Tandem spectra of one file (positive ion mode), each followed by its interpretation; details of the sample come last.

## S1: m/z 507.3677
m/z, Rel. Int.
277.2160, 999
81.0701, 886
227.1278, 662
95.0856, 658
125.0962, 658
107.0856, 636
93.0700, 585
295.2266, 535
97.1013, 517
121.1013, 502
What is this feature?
The ion is C30H51O6+. Confidence 0.98. Retention 179 s.
Assigned peaks: 295.2266 C18H31O3+ | 277.2160 C18H29O2+ | 227.1278 C12H19O4+ | 125.0962 C8H13O+ | 121.1013 C9H13+ | 107.0856 C8H11+ | 97.1013 C7H13+ | 95.0856 C7H11+ | 93.0700 C7H9+ | 81.0701 C6H9+

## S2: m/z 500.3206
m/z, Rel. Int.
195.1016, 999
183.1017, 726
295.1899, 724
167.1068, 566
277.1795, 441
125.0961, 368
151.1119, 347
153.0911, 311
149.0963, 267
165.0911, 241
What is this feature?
C26H46NO8+; most likely C26H42O8 as [M+NH4]+. No structure assigned. Confidence 0.95. Retention 218 s.
Assigned peaks: 295.1899 C17H27O4+ | 277.1795 C17H25O3+ | 195.1016 C11H15O3+ | 183.1017 C10H15O3+ | 167.1068 C10H15O2+ | 165.0911 C10H13O2+ | 153.0911 C9H13O2+ | 151.1119 C10H15O+ | 149.0963 C10H13O+ | 125.0961 C8H13O+

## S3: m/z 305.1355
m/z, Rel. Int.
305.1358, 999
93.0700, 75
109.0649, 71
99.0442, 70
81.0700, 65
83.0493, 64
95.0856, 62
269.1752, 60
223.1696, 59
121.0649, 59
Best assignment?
C15H22NaO5+; most likely C15H22O5 as [M+Na]+. No structure assigned. Confidence 0.94. Retention 151 s.
Assigned peaks: 305.1358 precursor | 121.0649 C8H9O+ | 109.0649 C7H9O+ | 99.0442 C5H7O2+ | 95.0856 C7H11+ | 93.0700 C7H9+ | 83.0493 C5H7O+ | 81.0700 C6H9+

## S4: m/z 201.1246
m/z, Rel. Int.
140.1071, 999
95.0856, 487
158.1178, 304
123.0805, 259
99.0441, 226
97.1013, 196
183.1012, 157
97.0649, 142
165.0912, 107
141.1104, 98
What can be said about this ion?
The ion is C9H17N2O3+. Confidence 1.00. Retention 98 s.
Assigned peaks: 158.1178 C8H16NO2+ (HNCO lost) | 140.1071 C8H14NO+ (CH3NO2 lost) | 99.0441 C5H7O2+ | 97.1013 C7H13+ | 97.0649 C6H9O+ | 95.0856 C7H11+

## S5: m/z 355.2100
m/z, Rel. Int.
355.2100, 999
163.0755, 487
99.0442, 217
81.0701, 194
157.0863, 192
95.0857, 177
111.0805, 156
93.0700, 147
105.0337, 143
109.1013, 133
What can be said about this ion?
Best ion formula, uncertain: C19H31O6+. Another ion of the same compound would help confirm this. Confidence 0.64. Retention 217 s.
Assigned peaks: 355.2100 precursor | 163.0755 C10H11O2+ | 157.0863 C8H13O3+ | 111.0805 C7H11O+ | 109.1013 C8H13+ | 105.0337 C7H5O+ | 99.0442 C5H7O2+ | 95.0857 C7H11+ | 93.0700 C7H9+ | 81.0701 C6H9+

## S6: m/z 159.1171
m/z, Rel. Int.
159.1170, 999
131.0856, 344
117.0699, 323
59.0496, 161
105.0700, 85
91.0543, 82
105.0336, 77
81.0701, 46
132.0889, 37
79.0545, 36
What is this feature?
The ion is C12H15+. Confidence 1.00. Retention 179 s.
Assigned peaks: 159.1170 precursor | 131.0856 C10H11+ (C2H4 lost) | 117.0699 C9H9+ (C3H6 lost) | 105.0700 C8H9+ (C4H6 lost) | 91.0543 C7H7+ (C5H8 lost) | 81.0701 C6H9+ (C6H6 lost) | 79.0545 C6H7+ (C6H8 lost)

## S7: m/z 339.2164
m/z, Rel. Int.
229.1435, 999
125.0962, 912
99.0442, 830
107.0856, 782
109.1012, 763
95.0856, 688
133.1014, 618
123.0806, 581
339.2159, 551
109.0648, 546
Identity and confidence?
The ion is C19H31O5+. Confidence 1.00. Retention 188 s.
Assigned peaks: 339.2159 precursor | 229.1435 C12H21O4+ | 133.1014 C10H13+ | 125.0962 C8H13O+ | 109.1012 C8H13+ | 109.0648 C7H9O+ | 107.0856 C8H11+ | 99.0442 C5H7O2+ | 95.0856 C7H11+

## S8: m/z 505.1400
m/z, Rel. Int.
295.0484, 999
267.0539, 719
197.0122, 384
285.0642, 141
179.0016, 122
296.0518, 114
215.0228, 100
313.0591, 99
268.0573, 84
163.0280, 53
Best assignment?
Not annotated. Retention 148 s.

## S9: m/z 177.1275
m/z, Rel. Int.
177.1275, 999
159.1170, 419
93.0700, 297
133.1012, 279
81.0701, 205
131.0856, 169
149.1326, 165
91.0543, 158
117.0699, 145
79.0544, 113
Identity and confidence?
The ion is C12H17O+. Confidence 1.00. Retention 179 s.
Assigned peaks: 177.1275 precursor | 159.1170 C12H15+ (H2O lost) | 149.1326 C11H17+ (CO lost) | 133.1012 C10H13+ (C2H4O lost) | 131.0856 C10H11+ (C2H6O lost) | 117.0699 C9H9+ (C3H8O lost) | 93.0700 C7H9+ (C5H8O lost) | 91.0543 C7H7+ (C5H10O lost) | 81.0701 C6H9+ (C6H8O lost) | 79.0544 C6H7+ (C6H10O lost)

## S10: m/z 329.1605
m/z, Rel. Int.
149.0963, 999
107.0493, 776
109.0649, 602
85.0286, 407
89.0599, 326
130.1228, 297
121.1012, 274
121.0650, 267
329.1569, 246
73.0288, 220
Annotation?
C16H25O7+; most likely C16H24O7 as [M+H]+. No structure assigned. Confidence 0.96. Retention 109 s.
Assigned peaks: 329.1569 precursor | 149.0963 C10H13O+ | 121.1012 C9H13+ | 121.0650 C8H9O+ | 109.0649 C7H9O+ | 107.0493 C7H7O+ | 89.0599 C4H9O2+ | 85.0286 C4H5O2+ | 73.0288 C3H5O2+

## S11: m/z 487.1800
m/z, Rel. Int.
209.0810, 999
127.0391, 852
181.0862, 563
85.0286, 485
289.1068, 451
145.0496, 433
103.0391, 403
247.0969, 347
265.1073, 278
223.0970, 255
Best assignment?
The ion is C22H31O12+. Confidence 0.98. Retention 109 s.
Assigned peaks: 289.1068 C16H17O5+ | 265.1073 C14H17O5+ | 247.0969 C14H15O4+ | 223.0970 C12H15O4+ | 209.0810 C11H13O4+ | 181.0862 C10H13O3+ | 145.0496 C6H9O4+ | 127.0391 C6H7O3+ | 103.0391 C4H7O3+ | 85.0286 C4H5O2+

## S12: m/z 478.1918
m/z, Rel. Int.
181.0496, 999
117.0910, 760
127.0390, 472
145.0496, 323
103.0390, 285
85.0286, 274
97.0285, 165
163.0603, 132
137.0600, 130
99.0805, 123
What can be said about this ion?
C20H32NO12+; most likely C20H28O12 as [M+NH4]+. No structure assigned. Confidence 0.90. Retention 125 s.
Assigned peaks: 181.0496 C9H9O4+ | 163.0603 C6H11O5+ | 145.0496 C6H9O4+ | 137.0600 C8H9O2+ | 127.0390 C6H7O3+ | 117.0910 C6H13O2+ | 103.0390 C4H7O3+ | 99.0805 C6H11O+ | 97.0285 C5H5O2+ | 85.0286 C4H5O2+

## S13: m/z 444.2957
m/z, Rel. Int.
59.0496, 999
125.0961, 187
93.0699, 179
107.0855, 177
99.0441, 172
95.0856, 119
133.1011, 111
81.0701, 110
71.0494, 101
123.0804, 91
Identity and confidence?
C23H42NO7+; most likely C23H38O7 as [M+NH4]+. No structure assigned. Confidence 0.96. Retention 206 s.
Assigned peaks: 133.1011 C10H13+ | 125.0961 C8H13O+ | 107.0855 C8H11+ | 99.0441 C5H7O2+ | 95.0856 C7H11+ | 93.0699 C7H9+ | 81.0701 C6H9+ | 71.0494 C4H7O+ | 59.0496 C3H7O+

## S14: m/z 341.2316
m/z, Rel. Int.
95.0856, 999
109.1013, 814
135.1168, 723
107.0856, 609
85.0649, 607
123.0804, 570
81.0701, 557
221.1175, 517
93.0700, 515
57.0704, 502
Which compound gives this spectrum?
C19H33O5+; most likely C19H32O5 as [M+H]+. No structure assigned. Confidence 0.77. Retention 221 s.
Assigned peaks: 135.1168 C10H15+ | 109.1013 C8H13+ | 107.0856 C8H11+ | 95.0856 C7H11+ | 93.0700 C7H9+ | 85.0649 C5H9O+ | 81.0701 C6H9+ | 57.0704 C4H9+

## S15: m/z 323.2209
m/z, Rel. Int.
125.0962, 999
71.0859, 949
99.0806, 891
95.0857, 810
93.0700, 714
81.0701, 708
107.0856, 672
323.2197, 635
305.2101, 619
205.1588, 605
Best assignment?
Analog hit: FA 18:3;O2 | [M+H-H2O]+ | delta +30.0106 | +CH2O. Ion formula C19H31O4+. Treat the relationship as a lead only. Retention 218 s.
Assigned peaks: 323.2197 precursor | 305.2101 C19H29O3+ (H2O lost) | 125.0962 C8H13O+ | 107.0856 C8H11+ | 99.0806 C6H11O+ | 95.0857 C7H11+ | 93.0700 C7H9+ | 81.0701 C6H9+

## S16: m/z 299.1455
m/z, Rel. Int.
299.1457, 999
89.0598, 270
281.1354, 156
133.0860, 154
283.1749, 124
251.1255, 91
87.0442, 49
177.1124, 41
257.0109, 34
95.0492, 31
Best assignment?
C13H24NaO6+; most likely C13H24O6 as [M+Na]+. No structure assigned. Confidence 0.91. Retention 97 s.
Assigned peaks: 299.1457 precursor | 281.1354 C13H22NaO5+ (H2O lost) | 251.1255 C12H20NaO4+ (CH4O2 lost) | 177.1124 C8H17O4+ | 133.0860 C6H13O3+ | 95.0492 C6H7O+ | 89.0598 C4H9O2+ | 87.0442 C4H7O2+

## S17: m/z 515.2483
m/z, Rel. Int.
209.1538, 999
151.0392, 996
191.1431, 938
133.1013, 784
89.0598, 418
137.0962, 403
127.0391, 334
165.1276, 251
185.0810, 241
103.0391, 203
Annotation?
C25H39O11+; most likely C25H38O11 as [M+H]+. No structure assigned. Class: Saccharolipids. Confidence 0.96. Retention 145 s.
Candidates for C25H38O11 [M+H]+, with the chance of each: 8% CC1=CC(=O)CC(C)(C)C1C=CC(C)OC1OC(CO)C(O)C(OC(=O)CC(C)(O)CC(=O)O)C1O (in silico) | 7% CC1=CC(=O)CC(C)(C)C1C=CC(C)OC1OC(COC(=O)CC(C)(O)CC(=O)O)C(O)C(O)C1O (in silico) | 85% other
Assigned peaks: 209.1538 C13H21O2+ | 191.1431 C13H19O+ | 185.0810 C9H13O4+ | 165.1276 C11H17O+ | 151.0392 C8H7O3+ | 137.0962 C9H13O+ | 133.1013 C10H13+ | 127.0391 C6H7O3+ | 103.0391 C4H7O3+ | 89.0598 C4H9O2+

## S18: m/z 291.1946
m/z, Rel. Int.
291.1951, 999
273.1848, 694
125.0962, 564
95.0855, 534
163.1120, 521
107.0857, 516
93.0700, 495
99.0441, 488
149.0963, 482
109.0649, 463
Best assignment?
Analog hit: FA 18:3;O2 | [M+H-H2O]+ | delta -2.0157 | -H2. That gives C18H27O3+. Treat the relationship as a lead only. Retention 175 s.
Assigned peaks: 291.1951 precursor | 273.1848 C18H25O2+ (H2O lost) | 163.1120 C11H15O+ | 149.0963 C10H13O+ | 125.0962 C8H13O+ | 109.0649 C7H9O+ | 107.0857 C8H11+ | 95.0855 C7H11+ | 93.0700 C7H9+

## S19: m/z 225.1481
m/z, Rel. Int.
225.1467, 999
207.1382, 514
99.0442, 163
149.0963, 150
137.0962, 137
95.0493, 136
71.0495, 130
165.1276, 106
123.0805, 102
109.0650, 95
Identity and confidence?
No confident match or formula. Retention 145 s.

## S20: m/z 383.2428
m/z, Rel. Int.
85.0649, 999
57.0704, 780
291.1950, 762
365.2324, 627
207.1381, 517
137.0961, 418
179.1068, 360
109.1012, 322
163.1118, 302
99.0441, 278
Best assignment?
The ion is C21H35O6+. Confidence 0.93. Retention 210 s.
Assigned peaks: 365.2324 C21H33O5+ (H2O lost) | 291.1950 C18H27O3+ (C3H8O3 lost) | 207.1381 C13H19O2+ | 179.1068 C11H15O2+ | 163.1118 C11H15O+ | 137.0961 C9H13O+ | 109.1012 C8H13+ | 99.0441 C5H7O2+ | 85.0649 C5H9O+ | 57.0704 C4H9+

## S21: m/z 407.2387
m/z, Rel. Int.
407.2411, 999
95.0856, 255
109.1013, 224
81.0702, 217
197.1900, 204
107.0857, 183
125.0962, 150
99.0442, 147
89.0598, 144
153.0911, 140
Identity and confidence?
Best ion formula, uncertain: C21H36NaO6+. Confidence 0.64. Retention 220 s.
Assigned peaks: 407.2411 precursor | 197.1900 C13H25O+ | 153.0911 C9H13O2+ | 125.0962 C8H13O+ | 109.1013 C8H13+ | 107.0857 C8H11+ | 99.0442 C5H7O2+ | 95.0856 C7H11+ | 81.0702 C6H9+

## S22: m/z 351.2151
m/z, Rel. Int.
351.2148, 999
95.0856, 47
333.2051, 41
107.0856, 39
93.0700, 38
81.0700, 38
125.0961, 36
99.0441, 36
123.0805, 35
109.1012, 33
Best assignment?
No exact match. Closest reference: FA 18:3;O2 ([M+H-H2O]+ 293.2111), shifted by +58.0055 (+C2H2O2). Ion formula C20H31O5+. Treat the relationship as a lead only. Retention 193 s.
Assigned peaks: 351.2148 precursor | 333.2051 C20H29O4+ (H2O lost) | 125.0961 C8H13O+ | 109.1012 C8H13+ | 107.0856 C8H11+ | 95.0856 C7H11+ | 93.0700 C7H9+ | 81.0700 C6H9+

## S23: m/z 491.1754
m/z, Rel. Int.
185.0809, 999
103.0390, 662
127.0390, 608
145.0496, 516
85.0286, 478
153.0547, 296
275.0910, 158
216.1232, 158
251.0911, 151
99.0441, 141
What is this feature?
C21H31O13+; most likely C21H30O13 as [M+H]+. No structure assigned. Class: Saccharolipids. Confidence 0.99. Retention 125 s.
Candidates for C21H30O13 [M+H]+, with the chance of each: 21% COc1cc(OC2OC(COC(=O)CC(C)(O)CC(=O)O)C(O)C(O)C2O)cc(OC)c1OC (in silico) | 79% other
Assigned peaks: 251.0911 C13H15O5+ | 185.0809 C9H13O4+ | 153.0547 C8H9O3+ | 145.0496 C6H9O4+ | 127.0390 C6H7O3+ | 103.0390 C4H7O3+ | 99.0441 C5H7O2+ | 85.0286 C4H5O2+

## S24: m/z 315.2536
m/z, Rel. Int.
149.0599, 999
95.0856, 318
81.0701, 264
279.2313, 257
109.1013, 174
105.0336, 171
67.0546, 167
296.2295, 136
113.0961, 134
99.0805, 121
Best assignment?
Level 3: C18H34O4 | [M+H]+ | FA 18:1;O2 or isomer. Retention 221 s.
Assigned peaks: 279.2313 C18H31O2+ (2 H2O lost) | 113.0961 C7H13O+ | 109.1013 C8H13+ | 105.0336 C7H5O+ | 99.0805 C6H11O+ | 95.0856 C7H11+ | 81.0701 C6H9+ | 67.0546 C5H7+

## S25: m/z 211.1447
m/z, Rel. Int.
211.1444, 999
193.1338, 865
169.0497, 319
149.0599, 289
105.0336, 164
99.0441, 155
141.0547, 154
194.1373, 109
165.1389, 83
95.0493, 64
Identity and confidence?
C11H19N2O2+; most likely C11H18N2O2 as [M+H]+. No structure assigned. Confidence 0.97. Retention 99 s.
Candidates for C11H18N2O2 [M+H]+, with the chance of each: 22% 8-(1H-imidazol-5-yl)octanoic acid, O=C(O)CCCCCCCc1cnc[nH]1 | 78% other
Assigned peaks: 211.1444 precursor | 193.1338 C11H17N2O+ (H2O lost) | 165.1389 C10H17N2+ (CH2O2 lost) | 105.0336 C7H5O+ | 99.0441 C5H7O2+ | 95.0493 C6H7O+

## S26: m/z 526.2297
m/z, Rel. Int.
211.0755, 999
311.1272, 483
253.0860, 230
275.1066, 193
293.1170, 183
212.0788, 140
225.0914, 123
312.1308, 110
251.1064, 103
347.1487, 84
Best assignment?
C25H36NO11+; most likely C25H32O11 as [M+NH4]+. No structure assigned. Class: Diarylheptanoids. Confidence 0.99. Retention 105 s.
Assigned peaks: 347.1487 C19H23O6+ | 275.1066 C19H15O2+ | 253.0860 C16H13O3+ | 251.1064 C17H15O2+ | 225.0914 C15H13O2+ | 211.0755 C14H11O2+

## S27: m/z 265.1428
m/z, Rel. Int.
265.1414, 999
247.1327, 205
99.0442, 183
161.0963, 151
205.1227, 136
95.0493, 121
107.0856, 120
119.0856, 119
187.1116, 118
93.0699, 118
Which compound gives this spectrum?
No annotation. Retention 150 s.

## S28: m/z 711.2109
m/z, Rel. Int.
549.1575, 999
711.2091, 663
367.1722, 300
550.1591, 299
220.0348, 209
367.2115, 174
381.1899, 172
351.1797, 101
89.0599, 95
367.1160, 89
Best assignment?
C30H40NaO18+; most likely C30H40O18 as [M+Na]+. No structure assigned. Confidence 0.96. Retention 123 s.
Candidates for C30H40O18 [M+Na]+, with the chance of each: 9% COc1cc(C(=O)OCC2OC(Oc3c(OC)cc(CO)cc3OC)C(O)C(O)C2O)cc(OC)c1OC1OC(CO)C(O)C(O)C1O (in silico) | 8% COc1cc(OC2OC(COC(=O)c3cc(OC)c(OC4OC(CO)C(O)C(O)C4O)c(OC)c3)C(O)C(O)C2O)cc(OC)c1OC (in silico) | 83% other
Assigned peaks: 711.2091 precursor | 549.1575 C24H30NaO13+ | 367.2115 C20H31O6+ | 367.1722 C17H28NaO7+ | 367.1160 C19H20NaO6+ | 220.0348 C9H9NaO5+• | 89.0599 C4H9O2+

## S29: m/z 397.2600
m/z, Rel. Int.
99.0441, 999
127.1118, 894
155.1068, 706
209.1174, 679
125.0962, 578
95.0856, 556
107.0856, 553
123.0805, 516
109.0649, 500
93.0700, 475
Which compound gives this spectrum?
The ion is C22H37O6+. Another ion of the same compound would help confirm this. Confidence 0.94. Retention 189 s.
Assigned peaks: 209.1174 C12H17O3+ | 155.1068 C9H15O2+ | 127.1118 C8H15O+ | 125.0962 C8H13O+ | 109.0649 C7H9O+ | 107.0856 C8H11+ | 99.0441 C5H7O2+ | 95.0856 C7H11+ | 93.0700 C7H9+

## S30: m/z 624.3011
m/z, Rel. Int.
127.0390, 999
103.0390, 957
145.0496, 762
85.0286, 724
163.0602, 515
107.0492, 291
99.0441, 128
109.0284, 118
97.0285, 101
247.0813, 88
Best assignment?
C31H46NO12+; most likely C31H42O12 as [M+NH4]+. No structure assigned. Class: Saccharolipids. Confidence 0.97. Retention 165 s.
Candidates for C31H42O12 [M+NH4]+, with the chance of each: 15% CC(O)(CC(=O)O)CC(=O)OCC1OC(OC(CCCCc2ccc(O)cc2)CCc2ccc(O)cc2)C(O)C(O)C1O (in silico) | 85% other
Assigned peaks: 247.0813 C10H15O7+ | 163.0602 C6H11O5+ | 145.0496 C6H9O4+ | 127.0390 C6H7O3+ | 109.0284 C6H5O2+ | 107.0492 C7H7O+ | 103.0390 C4H7O3+ | 99.0441 C5H7O2+ | 97.0285 C5H5O2+ | 85.0286 C4H5O2+

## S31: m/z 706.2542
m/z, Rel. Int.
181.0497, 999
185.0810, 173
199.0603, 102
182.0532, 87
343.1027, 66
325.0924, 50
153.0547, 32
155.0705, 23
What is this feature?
C30H44NO18+; most likely C30H40O18 as [M+NH4]+. No structure assigned. Class: Tannins. Confidence 1.00. Retention 124 s.
Assigned peaks: 343.1027 C15H19O9+ | 325.0924 C15H17O8+ | 199.0603 C9H11O5+ | 185.0810 C9H13O4+ | 181.0497 C9H9O4+

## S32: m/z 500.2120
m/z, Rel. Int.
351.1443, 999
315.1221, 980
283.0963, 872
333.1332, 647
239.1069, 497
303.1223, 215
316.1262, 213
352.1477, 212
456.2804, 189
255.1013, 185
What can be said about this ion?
C23H34NO11+; most likely C23H30O11 as [M+NH4]+. No structure assigned. Confidence 0.95. Retention 113 s.
Assigned peaks: 351.1443 C18H23O7+ | 333.1332 C18H21O6+ | 303.1223 C17H19O5+ | 255.1013 C16H15O3+ | 239.1069 C16H15O2+

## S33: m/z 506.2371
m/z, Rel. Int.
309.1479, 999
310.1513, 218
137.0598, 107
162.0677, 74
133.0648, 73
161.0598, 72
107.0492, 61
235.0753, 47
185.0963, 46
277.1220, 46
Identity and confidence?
C26H36NO9+; most likely C26H32O9 as [M+NH4]+. No structure assigned. Confidence 0.97. Retention 170 s.
Assigned peaks: 309.1479 C20H21O3+ | 277.1220 C19H17O2+ | 235.0753 C16H11O2+ | 185.0963 C13H13O+ | 161.0598 C10H9O2+ | 137.0598 C8H9O2+ | 133.0648 C9H9O+ | 107.0492 C7H7O+

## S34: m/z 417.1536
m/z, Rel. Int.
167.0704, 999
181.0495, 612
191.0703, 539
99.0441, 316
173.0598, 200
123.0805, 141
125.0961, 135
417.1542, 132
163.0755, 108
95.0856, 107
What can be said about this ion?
The ion is C22H25O8+. Confidence 0.96. Retention 165 s.
Assigned peaks: 417.1542 precursor | 191.0703 C11H11O3+ | 181.0495 C9H9O4+ | 173.0598 C11H9O2+ | 167.0704 C9H11O3+ | 163.0755 C10H11O2+ | 125.0961 C8H13O+ | 99.0441 C5H7O2+ | 95.0856 C7H11+

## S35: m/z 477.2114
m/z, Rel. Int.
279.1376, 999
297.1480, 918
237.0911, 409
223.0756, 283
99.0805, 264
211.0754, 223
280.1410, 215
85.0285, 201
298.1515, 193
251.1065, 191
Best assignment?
C25H33O9+; most likely C25H32O9 as [M+H]+. No structure assigned. Confidence 1.00. Retention 144 s.
Assigned peaks: 297.1480 C19H21O3+ | 279.1376 C19H19O2+ | 251.1065 C17H15O2+ | 237.0911 C16H13O2+ | 223.0756 C15H11O2+ | 211.0754 C14H11O2+ | 99.0805 C6H11O+ | 85.0285 C4H5O2+

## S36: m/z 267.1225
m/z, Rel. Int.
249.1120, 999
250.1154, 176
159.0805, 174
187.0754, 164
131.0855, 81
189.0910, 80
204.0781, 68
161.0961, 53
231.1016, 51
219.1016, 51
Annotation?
C14H19O5+; most likely C14H18O5 as [M+H]+. No structure assigned. Confidence 0.95. Retention 125 s.
Assigned peaks: 249.1120 C14H17O4+ (H2O lost) | 231.1016 C14H15O3+ (2 H2O lost) | 219.1016 C13H15O3+ (CH4O2 lost) | 189.0910 C12H13O2+ (C2H6O3 lost) | 187.0754 C12H11O2+ (C2H8O3 lost) | 161.0961 C11H13O+ | 159.0805 C11H11O+ | 131.0855 C10H11+

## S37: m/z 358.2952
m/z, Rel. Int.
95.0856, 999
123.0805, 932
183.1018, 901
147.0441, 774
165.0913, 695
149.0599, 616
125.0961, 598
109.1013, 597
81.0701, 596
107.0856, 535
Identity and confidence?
Best ion formula, uncertain: C20H40NO4+. Confidence 0.67. Retention 215 s.
Assigned peaks: 183.1018 C10H15O3+ | 165.0913 C10H13O2+ | 149.0599 C9H9O2+ | 125.0961 C8H13O+ | 109.1013 C8H13+ | 107.0856 C8H11+ | 95.0856 C7H11+ | 81.0701 C6H9+

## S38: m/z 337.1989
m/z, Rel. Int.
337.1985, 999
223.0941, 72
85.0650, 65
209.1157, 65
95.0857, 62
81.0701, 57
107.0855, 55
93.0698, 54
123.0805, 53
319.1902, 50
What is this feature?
The ion is C17H30NaO5+. Another ion of the same compound would help confirm this. Confidence 0.94. Retention 203 s.
Assigned peaks: 337.1985 precursor | 223.0941 C10H16NaO4+ | 209.1157 C10H18NaO3+ | 107.0855 C8H11+ | 95.0857 C7H11+ | 93.0698 C7H9+ | 85.0650 C5H9O+ | 81.0701 C6H9+

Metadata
Source: Homo sapiens
Instrument: Q Exactive
Extract: ethanol-water (9:1)
Method: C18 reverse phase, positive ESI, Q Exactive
Material: arm skin swab
Time: day 5
